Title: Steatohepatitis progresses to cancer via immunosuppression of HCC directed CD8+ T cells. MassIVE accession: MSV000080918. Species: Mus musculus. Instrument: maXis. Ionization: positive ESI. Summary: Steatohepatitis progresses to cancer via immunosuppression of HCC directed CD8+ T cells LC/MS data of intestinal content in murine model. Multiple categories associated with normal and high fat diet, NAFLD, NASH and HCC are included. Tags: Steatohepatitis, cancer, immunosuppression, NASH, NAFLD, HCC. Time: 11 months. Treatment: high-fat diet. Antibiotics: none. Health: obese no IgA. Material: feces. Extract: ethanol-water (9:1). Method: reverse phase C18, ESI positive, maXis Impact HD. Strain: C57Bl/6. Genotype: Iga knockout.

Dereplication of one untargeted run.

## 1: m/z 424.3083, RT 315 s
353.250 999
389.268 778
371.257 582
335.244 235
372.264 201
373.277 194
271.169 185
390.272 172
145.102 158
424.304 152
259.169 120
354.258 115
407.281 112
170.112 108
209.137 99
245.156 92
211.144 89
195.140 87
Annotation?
Ion formula C24H42NO5+; adduct and structure open. Class: Steroids and steroid derivatives. Confidence 1.00.
Peak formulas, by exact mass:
- 145.102 = C11H13+
- 209.137 = C9H21O5+
- 353.250 = C24H33O2+ (loss of H9NO3)
- 371.257 = C24H35O3+ (loss of 2 H2O + NH3)
- 389.268 = C24H37O4+ (loss of H2O + NH3)
- 407.281 = C24H39O5+ (loss of NH3)
- 424.304 = precursor

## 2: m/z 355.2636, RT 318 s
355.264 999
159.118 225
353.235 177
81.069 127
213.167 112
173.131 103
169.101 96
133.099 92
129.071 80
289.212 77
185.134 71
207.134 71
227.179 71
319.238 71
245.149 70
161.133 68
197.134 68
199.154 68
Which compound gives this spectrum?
Ion formula C24H35O2+; adduct and structure open. Confidence 0.95.
Peak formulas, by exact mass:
- 81.069 = C6H9+
- 129.071 = C10H9+
- 159.118 = C12H15+ (loss of C12H20O2)
- 161.133 = C12H17+ (loss of C12H18O2)
- 169.101 = C13H13+ (loss of C11H22O2)
- 173.131 = C13H17+ (loss of C11H18O2)
- 185.134 = C14H17+ (loss of C10H18O2)
- 227.179 = C17H23+ (loss of C7H12O2)
- 355.264 = precursor

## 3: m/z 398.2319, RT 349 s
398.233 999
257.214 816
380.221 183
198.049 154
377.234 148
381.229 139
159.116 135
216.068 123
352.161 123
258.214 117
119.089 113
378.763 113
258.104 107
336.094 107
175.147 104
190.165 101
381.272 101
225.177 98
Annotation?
lysophosphatidylethanolamine; LPE 12:0; C17H36NO7P; [M+H]+.
Peak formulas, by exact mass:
- 159.116 = C12H15+
- 380.221 = C17H35NO6P+ (loss of H2O)
- 398.233 = precursor

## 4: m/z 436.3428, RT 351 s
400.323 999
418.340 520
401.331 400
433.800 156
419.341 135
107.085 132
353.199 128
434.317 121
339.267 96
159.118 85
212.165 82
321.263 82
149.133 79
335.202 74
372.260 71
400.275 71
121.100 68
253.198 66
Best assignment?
Ion formula C26H46NO4+; adduct and structure open. Confidence 0.97.
Peak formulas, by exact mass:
- 107.085 = C8H11+
- 149.133 = C11H17+
- 212.165 = C12H22NO2+
- 339.267 = C24H35O+ (loss of C2H11NO3)
- 400.323 = C26H42NO2+ (loss of 2 H2O)

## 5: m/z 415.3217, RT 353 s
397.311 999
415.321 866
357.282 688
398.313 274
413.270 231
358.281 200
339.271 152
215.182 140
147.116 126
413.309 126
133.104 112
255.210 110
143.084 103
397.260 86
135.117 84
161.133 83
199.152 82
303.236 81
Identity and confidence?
Ion formula C27H43O3+; adduct and structure open. Class: Steroids and steroid derivatives. Confidence 1.00.
Peak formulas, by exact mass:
- 135.117 = C10H15+
- 143.084 = C11H11+
- 147.116 = C11H15+
- 161.133 = C12H17+
- 255.210 = C19H27+ (loss of C8H16O3)
- 339.271 = C24H35O+ (loss of C3H8O2)
- 357.282 = C24H37O2+ (loss of C3H6O)
- 397.311 = C27H41O2+ (loss of H2O)
- 415.321 = precursor
